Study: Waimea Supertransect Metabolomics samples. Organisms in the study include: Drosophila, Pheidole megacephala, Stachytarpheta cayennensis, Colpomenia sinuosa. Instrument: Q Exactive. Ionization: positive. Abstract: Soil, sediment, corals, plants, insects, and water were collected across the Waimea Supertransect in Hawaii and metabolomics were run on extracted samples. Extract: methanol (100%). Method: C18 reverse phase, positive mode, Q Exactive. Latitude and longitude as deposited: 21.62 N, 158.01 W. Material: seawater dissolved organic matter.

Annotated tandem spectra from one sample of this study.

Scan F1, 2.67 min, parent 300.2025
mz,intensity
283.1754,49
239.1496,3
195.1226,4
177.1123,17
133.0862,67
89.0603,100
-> C12H26O7, seen as [M+NH4]+; assigned to Hexaethylene glycol, OCCOCCOCCOCCOCCOCCO. Class: Organooxygen compounds. (p = 0.95).
Peak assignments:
89.0603 C4H9O2+
133.0862 C6H13O3+
283.1754 C12H27O7+ (NH3 lost)
Chance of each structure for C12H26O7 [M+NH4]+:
Hexaethylene glycol, OCCOCCOCCOCCOCCOCCO, p=95%
not listed, p=5%

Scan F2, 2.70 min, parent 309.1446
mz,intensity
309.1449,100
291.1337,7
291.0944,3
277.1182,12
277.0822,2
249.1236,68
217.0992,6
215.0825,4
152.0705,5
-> C15H21N2O5+; most likely C15H20N2O5 as [M+H]+. No structure assigned. (p = 0.72).
Peak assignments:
152.0705 C8H10NO2+
215.0825 C12H11N2O2+ (C3H10O3 lost)
249.1236 C13H17N2O3+ (C2H4O2 lost)
277.1182 C14H17N2O4+ (CH4O lost)
291.1337 C15H19N2O4+ (H2O lost)
309.1449 C15H21N2O5+ (precursor)

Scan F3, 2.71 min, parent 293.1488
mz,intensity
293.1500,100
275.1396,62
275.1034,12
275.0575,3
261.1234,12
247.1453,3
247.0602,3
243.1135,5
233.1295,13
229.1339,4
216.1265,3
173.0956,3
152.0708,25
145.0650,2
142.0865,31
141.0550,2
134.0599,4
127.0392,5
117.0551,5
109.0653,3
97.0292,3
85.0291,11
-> The ion is C15H21N2O4+. (p = 0.99).
Peak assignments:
85.0291 C4H5O2+
97.0292 C5H5O2+
109.0653 C7H9O+
117.0551 C5H9O3+
127.0392 C6H7O3+
134.0599 C8H8NO+
141.0550 C7H9O3+
142.0865 C7H12NO2+
152.0708 C8H10NO2+
229.1339 C14H17N2O+ (CH2O2 + H2O lost)
233.1295 C13H17N2O2+ (C2H4O2 lost)
243.1135 C14H15N2O2+ (CH6O2 lost)
247.1453 C14H19N2O2+ (CH2O2 lost)
261.1234 C14H17N2O3+ (CH4O lost)
275.1396 C15H19N2O3+ (H2O lost)
293.1500 C15H21N2O4+ (precursor)

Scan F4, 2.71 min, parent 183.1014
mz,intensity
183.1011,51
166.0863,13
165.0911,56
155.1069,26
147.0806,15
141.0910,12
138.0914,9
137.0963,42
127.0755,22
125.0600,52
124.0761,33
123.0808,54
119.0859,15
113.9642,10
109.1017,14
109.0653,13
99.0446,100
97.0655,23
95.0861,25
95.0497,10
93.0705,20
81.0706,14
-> The ion is C10H15O3+. (p = 1.00).
Peak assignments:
81.0706 C6H9+
93.0705 C7H9+ (C3H6O3 lost)
95.0497 C6H7O+ (C4H8O2 lost)
95.0861 C7H11+ (C3H4O3 lost)
97.0655 C6H9O+ (C4H6O2 lost)
99.0446 C5H7O2+ (C5H8O lost)
109.0653 C7H9O+ (C3H6O2 lost)
109.1017 C8H13+ (C2H2O3 lost)
119.0859 C9H11+ (CH2O2 + H2O lost)
123.0808 C8H11O+ (C2H4O2 lost)
125.0600 C7H9O2+ (C3H6O lost)
127.0755 C7H11O2+ (C3H4O lost)
137.0963 C9H13O+ (CH2O2 lost)
141.0910 C8H13O2+ (C2H2O lost)
147.0806 C10H11O+ (2 H2O lost)
155.1069 C9H15O2+ (CO lost)
165.0911 C10H13O2+ (H2O lost)
183.1011 C10H15O3+ (precursor)

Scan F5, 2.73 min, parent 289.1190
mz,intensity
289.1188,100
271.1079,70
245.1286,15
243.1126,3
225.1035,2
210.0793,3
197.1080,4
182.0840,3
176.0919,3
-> C15H17N2O4+; most likely C15H16N2O4 as [M+H]+. No structure assigned. (p = 0.95).
Peak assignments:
197.1080 C13H13N2+ (C2H4O4 lost)
243.1126 C14H15N2O2+ (CH2O2 lost)
245.1286 C14H17N2O2+ (CO2 lost)
271.1079 C15H15N2O3+ (H2O lost)
289.1188 C15H17N2O4+ (precursor)

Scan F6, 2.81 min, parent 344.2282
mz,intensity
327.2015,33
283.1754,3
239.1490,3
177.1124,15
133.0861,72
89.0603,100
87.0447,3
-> C14H30O8, seen as [M+NH4]+; assigned to heptaethylene glycol, OCCOCCOCCOCCOCCOCCOCCO. Class: Organooxygen compounds. (p = 0.96).
Peak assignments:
89.0603 C4H9O2+
133.0861 C6H13O3+
177.1124 C8H17O4+
327.2015 C14H31O8+ (NH3 lost)
Chance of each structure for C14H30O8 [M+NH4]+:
heptaethylene glycol, OCCOCCOCCOCCOCCOCCOCCO, p=96%
not listed, p=4%

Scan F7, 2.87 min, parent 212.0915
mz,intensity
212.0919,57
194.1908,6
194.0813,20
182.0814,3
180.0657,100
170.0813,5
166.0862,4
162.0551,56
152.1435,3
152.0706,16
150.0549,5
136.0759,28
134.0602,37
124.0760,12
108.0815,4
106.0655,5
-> The ion is C10H14NO4+. (p = 1.00).
Peak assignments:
106.0655 C7H8N+
108.0815 C7H10N+
124.0760 C7H10NO+ (C3H4O3 lost)
134.0602 C8H8NO+ (C2H6O3 lost)
136.0759 C8H10NO+ (C2H4O3 lost)
150.0549 C8H8NO2+ (C2H6O2 lost)
152.0706 C8H10NO2+ (C2H4O2 lost)
162.0551 C9H8NO2+ (CH6O2 lost)
170.0813 C8H12NO3+ (C2H2O lost)
180.0657 C9H10NO3+ (CH4O lost)
194.0813 C10H12NO3+ (H2O lost)
212.0919 C10H14NO4+ (precursor)

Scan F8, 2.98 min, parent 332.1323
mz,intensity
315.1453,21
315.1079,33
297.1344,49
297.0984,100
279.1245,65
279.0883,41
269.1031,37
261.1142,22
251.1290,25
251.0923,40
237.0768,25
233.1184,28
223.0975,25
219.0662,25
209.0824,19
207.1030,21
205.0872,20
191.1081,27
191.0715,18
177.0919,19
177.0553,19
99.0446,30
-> C14H22NO8+; most likely C14H18O8 as [M+NH4]+. No structure assigned. (p = 0.90).
Peak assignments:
99.0446 C5H7O2+
177.0553 C10H9O3+
177.0919 C11H13O2+
191.0715 C11H11O3+
191.1081 C12H15O2+
205.0872 C12H13O3+
207.1030 C12H15O3+
209.0824 C11H13O4+
219.0662 C12H11O4+
223.0975 C12H15O4+
237.0768 C12H13O5+ (C2H9NO3 lost)
251.0923 C13H15O5+ (CH7NO3 lost)
269.1031 C13H17O6+ (CH5NO2 lost)
279.0883 C14H15O6+ (2 H2O + NH3 lost)
297.0984 C14H17O7+ (H2O + NH3 lost)
315.1079 C14H19O8+ (NH3 lost)
